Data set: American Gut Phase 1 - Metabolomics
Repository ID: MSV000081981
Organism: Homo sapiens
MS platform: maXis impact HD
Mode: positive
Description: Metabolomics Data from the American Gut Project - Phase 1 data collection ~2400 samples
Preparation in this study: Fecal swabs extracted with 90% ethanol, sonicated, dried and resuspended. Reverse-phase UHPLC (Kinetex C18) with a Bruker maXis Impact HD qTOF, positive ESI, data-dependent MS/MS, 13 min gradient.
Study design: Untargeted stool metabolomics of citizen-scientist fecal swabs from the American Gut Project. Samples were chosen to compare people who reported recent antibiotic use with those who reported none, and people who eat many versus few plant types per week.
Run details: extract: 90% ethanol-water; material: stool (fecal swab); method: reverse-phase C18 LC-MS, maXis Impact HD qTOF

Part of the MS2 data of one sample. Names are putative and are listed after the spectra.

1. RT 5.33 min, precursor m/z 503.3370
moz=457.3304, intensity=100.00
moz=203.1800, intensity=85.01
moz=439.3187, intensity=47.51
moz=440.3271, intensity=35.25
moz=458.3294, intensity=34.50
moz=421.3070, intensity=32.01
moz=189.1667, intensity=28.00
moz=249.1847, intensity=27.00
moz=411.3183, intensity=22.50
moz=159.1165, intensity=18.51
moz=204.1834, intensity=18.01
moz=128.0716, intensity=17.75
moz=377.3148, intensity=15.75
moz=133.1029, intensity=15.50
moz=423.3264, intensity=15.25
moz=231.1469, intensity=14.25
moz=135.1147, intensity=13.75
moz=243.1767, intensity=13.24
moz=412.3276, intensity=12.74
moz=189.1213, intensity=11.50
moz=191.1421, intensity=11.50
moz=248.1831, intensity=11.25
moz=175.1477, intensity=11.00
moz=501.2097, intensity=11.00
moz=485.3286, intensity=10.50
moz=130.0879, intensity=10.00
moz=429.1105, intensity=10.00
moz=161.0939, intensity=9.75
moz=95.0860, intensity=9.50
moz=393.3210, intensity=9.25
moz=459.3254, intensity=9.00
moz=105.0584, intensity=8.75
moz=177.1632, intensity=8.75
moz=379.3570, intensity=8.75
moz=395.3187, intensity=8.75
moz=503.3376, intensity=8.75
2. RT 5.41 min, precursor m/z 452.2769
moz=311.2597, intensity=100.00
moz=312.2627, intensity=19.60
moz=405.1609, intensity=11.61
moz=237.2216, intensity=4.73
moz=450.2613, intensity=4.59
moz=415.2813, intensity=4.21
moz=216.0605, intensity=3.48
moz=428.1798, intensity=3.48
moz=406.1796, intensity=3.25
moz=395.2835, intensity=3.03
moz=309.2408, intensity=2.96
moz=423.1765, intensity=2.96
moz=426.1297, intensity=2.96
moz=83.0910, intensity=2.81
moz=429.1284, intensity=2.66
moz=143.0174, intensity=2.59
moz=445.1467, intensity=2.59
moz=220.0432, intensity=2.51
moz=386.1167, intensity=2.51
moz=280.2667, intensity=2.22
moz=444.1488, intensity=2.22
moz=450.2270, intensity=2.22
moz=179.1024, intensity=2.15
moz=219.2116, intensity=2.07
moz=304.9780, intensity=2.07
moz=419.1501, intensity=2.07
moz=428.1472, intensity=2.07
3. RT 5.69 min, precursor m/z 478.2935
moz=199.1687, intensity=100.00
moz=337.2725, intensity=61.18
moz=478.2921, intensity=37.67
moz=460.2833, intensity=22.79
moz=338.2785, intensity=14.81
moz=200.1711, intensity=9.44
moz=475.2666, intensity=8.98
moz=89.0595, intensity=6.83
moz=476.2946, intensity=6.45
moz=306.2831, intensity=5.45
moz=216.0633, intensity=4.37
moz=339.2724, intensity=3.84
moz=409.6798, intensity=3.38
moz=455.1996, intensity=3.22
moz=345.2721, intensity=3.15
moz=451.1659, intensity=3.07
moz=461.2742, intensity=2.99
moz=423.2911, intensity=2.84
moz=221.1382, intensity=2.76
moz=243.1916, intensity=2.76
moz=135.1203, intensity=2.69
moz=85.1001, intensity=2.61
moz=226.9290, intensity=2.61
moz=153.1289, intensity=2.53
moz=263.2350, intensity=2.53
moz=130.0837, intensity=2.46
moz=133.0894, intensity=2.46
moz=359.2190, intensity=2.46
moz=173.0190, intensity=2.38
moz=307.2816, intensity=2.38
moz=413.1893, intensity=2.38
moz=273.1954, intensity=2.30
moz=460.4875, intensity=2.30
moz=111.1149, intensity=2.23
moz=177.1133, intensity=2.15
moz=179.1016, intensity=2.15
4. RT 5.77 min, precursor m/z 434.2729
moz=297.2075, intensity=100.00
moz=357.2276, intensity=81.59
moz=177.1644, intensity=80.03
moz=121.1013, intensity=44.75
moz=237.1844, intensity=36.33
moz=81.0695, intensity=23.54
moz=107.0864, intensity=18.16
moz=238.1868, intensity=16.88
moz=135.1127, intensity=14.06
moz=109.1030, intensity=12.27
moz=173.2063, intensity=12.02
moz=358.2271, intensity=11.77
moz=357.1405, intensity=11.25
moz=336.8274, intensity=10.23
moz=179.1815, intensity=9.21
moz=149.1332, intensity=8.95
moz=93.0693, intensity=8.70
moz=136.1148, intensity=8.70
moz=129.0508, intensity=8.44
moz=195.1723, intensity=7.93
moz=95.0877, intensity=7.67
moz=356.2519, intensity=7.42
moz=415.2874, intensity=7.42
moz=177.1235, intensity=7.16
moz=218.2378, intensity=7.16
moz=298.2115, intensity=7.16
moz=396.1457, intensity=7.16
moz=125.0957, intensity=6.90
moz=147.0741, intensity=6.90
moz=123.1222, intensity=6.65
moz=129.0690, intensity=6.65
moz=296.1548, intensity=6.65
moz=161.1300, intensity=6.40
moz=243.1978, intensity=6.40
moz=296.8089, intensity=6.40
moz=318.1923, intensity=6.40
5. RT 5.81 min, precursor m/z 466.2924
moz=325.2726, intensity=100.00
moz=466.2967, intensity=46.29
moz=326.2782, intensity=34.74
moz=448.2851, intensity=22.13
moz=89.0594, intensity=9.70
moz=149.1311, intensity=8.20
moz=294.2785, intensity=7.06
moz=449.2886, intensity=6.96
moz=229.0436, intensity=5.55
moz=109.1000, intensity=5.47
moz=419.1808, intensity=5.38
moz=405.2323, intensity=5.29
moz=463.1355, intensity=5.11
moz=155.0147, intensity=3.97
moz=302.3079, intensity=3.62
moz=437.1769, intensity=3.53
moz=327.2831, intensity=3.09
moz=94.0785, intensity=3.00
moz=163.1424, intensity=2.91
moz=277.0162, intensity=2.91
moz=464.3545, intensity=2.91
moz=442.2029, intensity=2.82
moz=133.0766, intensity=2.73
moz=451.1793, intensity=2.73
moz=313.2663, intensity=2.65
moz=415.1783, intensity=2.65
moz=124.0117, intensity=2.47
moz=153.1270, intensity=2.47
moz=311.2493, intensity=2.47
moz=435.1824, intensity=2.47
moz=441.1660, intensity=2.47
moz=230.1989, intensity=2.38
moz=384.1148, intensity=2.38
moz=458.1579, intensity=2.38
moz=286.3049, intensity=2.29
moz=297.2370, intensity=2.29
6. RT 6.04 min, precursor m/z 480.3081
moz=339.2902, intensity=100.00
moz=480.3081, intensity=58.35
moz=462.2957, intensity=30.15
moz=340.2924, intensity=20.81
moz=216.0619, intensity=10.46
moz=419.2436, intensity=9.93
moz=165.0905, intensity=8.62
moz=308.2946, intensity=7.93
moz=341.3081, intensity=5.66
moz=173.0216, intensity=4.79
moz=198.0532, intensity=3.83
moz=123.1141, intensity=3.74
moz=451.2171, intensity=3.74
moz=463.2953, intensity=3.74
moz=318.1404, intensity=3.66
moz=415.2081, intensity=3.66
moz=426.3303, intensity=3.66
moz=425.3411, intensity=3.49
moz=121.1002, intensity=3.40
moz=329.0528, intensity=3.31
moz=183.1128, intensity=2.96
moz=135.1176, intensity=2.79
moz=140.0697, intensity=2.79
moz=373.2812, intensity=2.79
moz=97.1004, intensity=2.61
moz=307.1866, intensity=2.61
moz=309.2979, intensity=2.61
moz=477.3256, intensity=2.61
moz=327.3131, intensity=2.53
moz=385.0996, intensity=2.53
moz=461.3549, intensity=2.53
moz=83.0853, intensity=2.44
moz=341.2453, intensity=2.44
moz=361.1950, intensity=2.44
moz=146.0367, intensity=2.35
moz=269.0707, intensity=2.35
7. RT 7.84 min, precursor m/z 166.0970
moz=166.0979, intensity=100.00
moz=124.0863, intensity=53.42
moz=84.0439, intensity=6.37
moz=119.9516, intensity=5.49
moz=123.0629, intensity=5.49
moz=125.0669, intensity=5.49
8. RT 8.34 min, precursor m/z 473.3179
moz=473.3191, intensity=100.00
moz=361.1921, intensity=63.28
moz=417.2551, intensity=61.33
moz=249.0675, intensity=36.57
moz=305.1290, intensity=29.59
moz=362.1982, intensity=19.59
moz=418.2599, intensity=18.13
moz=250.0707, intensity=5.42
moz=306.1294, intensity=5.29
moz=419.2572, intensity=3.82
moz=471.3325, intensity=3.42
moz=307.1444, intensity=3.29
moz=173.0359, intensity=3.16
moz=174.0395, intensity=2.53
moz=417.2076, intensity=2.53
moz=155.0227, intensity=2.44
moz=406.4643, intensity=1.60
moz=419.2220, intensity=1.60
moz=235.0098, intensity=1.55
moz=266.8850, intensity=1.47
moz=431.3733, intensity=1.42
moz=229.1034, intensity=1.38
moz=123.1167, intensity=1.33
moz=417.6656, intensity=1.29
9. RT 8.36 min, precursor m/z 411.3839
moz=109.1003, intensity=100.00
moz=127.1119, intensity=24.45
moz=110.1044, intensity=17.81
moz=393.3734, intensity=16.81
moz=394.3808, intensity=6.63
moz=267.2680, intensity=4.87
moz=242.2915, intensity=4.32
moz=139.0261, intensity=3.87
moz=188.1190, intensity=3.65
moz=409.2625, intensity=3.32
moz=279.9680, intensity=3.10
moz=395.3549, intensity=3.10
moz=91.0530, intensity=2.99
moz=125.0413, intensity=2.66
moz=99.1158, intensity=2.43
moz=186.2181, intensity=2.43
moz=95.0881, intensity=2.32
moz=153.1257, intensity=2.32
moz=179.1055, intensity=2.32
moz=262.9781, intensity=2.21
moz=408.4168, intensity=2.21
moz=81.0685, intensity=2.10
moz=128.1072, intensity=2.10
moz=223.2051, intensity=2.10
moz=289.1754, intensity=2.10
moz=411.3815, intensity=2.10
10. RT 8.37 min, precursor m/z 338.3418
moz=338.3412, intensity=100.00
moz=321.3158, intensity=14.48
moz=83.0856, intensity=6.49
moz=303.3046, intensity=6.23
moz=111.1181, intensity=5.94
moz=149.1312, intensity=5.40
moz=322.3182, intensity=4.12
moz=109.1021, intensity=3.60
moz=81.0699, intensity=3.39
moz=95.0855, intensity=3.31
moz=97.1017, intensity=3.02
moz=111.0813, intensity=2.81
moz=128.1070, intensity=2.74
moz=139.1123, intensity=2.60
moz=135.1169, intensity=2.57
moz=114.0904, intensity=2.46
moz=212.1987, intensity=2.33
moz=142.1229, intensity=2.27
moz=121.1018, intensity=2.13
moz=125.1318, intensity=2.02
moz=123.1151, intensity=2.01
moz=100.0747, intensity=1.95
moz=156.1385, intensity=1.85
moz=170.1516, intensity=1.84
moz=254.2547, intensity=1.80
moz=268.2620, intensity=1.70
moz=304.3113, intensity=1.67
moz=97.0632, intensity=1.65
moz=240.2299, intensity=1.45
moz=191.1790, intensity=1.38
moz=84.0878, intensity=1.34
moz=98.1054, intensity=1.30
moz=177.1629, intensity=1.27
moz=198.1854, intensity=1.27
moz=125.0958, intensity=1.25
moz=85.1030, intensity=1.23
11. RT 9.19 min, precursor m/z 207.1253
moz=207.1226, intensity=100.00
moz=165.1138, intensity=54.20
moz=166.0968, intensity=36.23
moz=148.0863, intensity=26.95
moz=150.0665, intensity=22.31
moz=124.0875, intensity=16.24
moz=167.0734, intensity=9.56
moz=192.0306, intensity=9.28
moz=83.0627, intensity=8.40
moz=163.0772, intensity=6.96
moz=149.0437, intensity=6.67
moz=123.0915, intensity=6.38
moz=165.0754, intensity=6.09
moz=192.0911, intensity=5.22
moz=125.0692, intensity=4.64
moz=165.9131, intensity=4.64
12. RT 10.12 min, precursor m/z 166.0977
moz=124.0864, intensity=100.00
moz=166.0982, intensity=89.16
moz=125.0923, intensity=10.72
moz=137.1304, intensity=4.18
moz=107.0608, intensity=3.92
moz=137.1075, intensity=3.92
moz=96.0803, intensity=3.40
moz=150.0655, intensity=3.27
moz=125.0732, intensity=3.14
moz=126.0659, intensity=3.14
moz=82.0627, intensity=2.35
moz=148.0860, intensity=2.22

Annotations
1 (503.3370): The ion is C30H47O6+. Estimated probability 1.00.
Fragment ions: 95.0860 = C7H11+; 159.1165 = C12H15+; 175.1477 = C13H19+; 177.1632 = C13H21+; 191.1421 = C13H19O+; 203.1800 = C15H23+; 249.1847 = C16H25O2+; 421.3070 = C29H41O2+ (CH6O4 lost); 423.3264 = C29H43O2+ (CH4O4 lost); 439.3187 = C29H43O3+ (CH2O2 + H2O lost); 440.3271 = C29H44O3+•; 457.3304 = C29H45O4+ (CH2O2 lost); 503.3376 = C30H47O6+ (precursor)
Chance of each structure for C30H46O6 [M+H]+: Medicagenic acid, CC1(C)CCC2(C(=O)O)CCC3(C)C(=CCC4C5(C)CC(O)C(O)C(C)(C(=O)O)C5CCC43C)C2C1: 0.11; CC1CCC2(C(=O)O)CCC3(C(=O)O)C(=CCC4C5(C)CC(O)C(O)C(C)(C)C5CCC43C)C2C1C: 0.04; something else: 0.85
2 (452.2769): lysophosphatidylethanolamine; LPE 16:1; C21H42NO7P; [M+H]+. The chain is known only by its carbons and double bonds.
Fragment ions: 237.2216 = C16H29O+
3 (478.2935): lysophosphatidylethanolamine; LPE 18:2; C23H44NO7P; [M+H]+. The chain is known only by its carbons and double bonds.
Fragment ions: 89.0595 = C4H9O2+; 199.1687 = C12H23O2+; 216.0633 = C5H15NO6P+; 337.2725 = C21H37O3+; 460.2833 = C23H43NO6P+ (H2O lost); 478.2921 = C23H45NO7P+ (precursor)
4 (434.2729): The ion is C21H40NO8+. Class: Carboxylic acids and derivatives. Estimated probability 1.00.
Fragment ions: 81.0695 = C6H9+; 93.0693 = C7H9+; 121.1013 = C9H13+; 125.0957 = C8H13O+; 129.0690 = C10H9+; 177.1644 = C13H21+; 237.1844 = C15H25O2+; 297.2075 = C20H27NO+•; 318.1923 = C15H28NO6+; 357.2276 = C19H33O6+ (C2H7NO2 lost)
5 (466.2924): lysophosphatidylethanolamine; LPE 17:1; C22H44NO7P; [M+H]+.
Fragment ions: 89.0594 = C4H9O2+; 109.1000 = C8H13+; 294.2785 = C19H36NO+; 325.2726 = C20H37O3+; 466.2967 = C22H45NO7P+ (precursor)
6 (480.3081): Fragments are those of a lysophosphatidylethanolamine. Mass fits LPE 18:1, C23H46NO7P, as [M+H]+. The chain is known only by its carbons and double bonds.
Fragment ions: 165.0905 = C10H13O2+; 173.0216 = C3H10O6P+; 216.0619 = C5H15NO6P+; 308.2946 = C20H38NO+; 339.2902 = C21H39O3+; 462.2957 = C23H45NO6P+ (H2O lost); 480.3081 = C23H47NO7P+ (precursor)
7 (166.0970): Likely formula C8H11N3O ([M+H]+, ion C8H12N3O+).
Fragment ions: 84.0439 = C4H6NO+ (C4H6N2 lost); 124.0863 = C6H10N3+ (C2H2O lost); 166.0979 = C8H12N3O+ (precursor)
Chance of each structure for C8H11N3O [M+H]+: CC(=O)Nc1cc(C)cc(N)n1 (in silico): 0.07; CC(=O)Nc1ccc(C)c(N)n1 (in silico): 0.04; CC(=O)Nc1nc(N)ccc1C (in silico): 0.03; something else: 0.86
8 (473.3179): Likely formula C29H45O3P ([M+H]+, ion C29H46O3P+). Class: Benzene and substituted derivatives. Estimated probability 0.92.
Fragment ions: 173.0359 = C7H10O3P+; 249.0675 = C13H14O3P+; 305.1290 = C17H22O3P+; 307.1444 = C17H24O3P+; 361.1921 = C21H30O3P+; 417.2551 = C25H38O3P+ (C4H8 lost); 473.3191 = C29H46O3P+ (precursor)
Chance of each structure for C29H45O3P [M+H]+: CC(C)(C)c1ccc(OP(C)(=O)Oc2ccc(C(C)(C)C)cc2C(C)(C)C)c(C(C)(C)C)c1: 0.25; bis(2,4-ditert-butylphenyl) methyl phosphite, COP(Oc1ccc(C(C)(C)C)cc1C(C)(C)C)Oc1ccc(C(C)(C)C)cc1C(C)(C)C: 0.14; Cc1cc(C(C)(C)C)c(OP(O)Oc2ccc(C(C)(C)C)cc2C(C)(C)C)c(C(C)(C)C)c1: 0.11; something else: 0.50
9 (411.3839): The ion is C26H51O3+. Class: Fatty Acyls. Estimated probability 1.00.
Fragment ions: 109.1003 = C8H13+; 127.1119 = C8H15O+; 267.2680 = C18H35O+; 393.3734 = C26H49O2+ (H2O lost); 411.3815 = C26H51O3+ (precursor)
10 (338.3418): Likely formula C22H43NO ([M+H]+, ion C22H44NO+). Class: Fatty Acyls. Estimated probability 0.97.
Fragment ions: 81.0699 = C6H9+; 83.0856 = C6H11+; 95.0855 = C7H11+; 97.1017 = C7H13+; 100.0747 = C5H10NO+; 114.0904 = C6H12NO+; 121.1018 = C9H13+; 125.0958 = C8H13O+; 125.1318 = C9H17+; 128.1070 = C7H14NO+; 135.1169 = C10H15+; 139.1123 = C9H15O+; 142.1229 = C8H16NO+; 156.1385 = C9H18NO+; 177.1629 = C13H21+; 198.1854 = C12H24NO+; 268.2620 = C17H34NO+ (C5H10 lost); 303.3046 = C22H39+ (H2O + NH3 lost); 321.3158 = C22H41O+ (NH3 lost); 338.3412 = C22H44NO+ (precursor)
11 (207.1253): The ion is C10H15N4O+.
Fragment ions: 123.0915 = C7H11N2+ (C3H4N2O lost); 124.0875 = C6H10N3+ (C4H5NO lost); 148.0863 = C8H10N3+ (C2H5NO lost); 150.0665 = C7H8N3O+ (C3H7N lost); 165.1138 = C8H13N4+ (C2H2O lost); 166.0968 = C8H12N3O+ (C2H3N lost); 207.1226 = C10H15N4O+ (precursor)
12 (166.0977): Likely formula C8H11N3O ([M+H]+, ion C8H12N3O+). Class: Organonitrogen compounds. Estimated probability 0.98.
Fragment ions: 124.0864 = C6H10N3+ (C2H2O lost); 166.0982 = C8H12N3O+ (precursor)
Chance of each structure for C8H11N3O [M+H]+: N-(4,6-dimethylpyrimidin-2-yl)acetamide, CC(=O)Nc1nc(C)cc(C)n1: 0.05; N-(2,5-dimethylpyrimidin-4-yl)acetamide, CC(=O)Nc1nc(C)ncc1C (in silico): 0.05; something else: 0.90
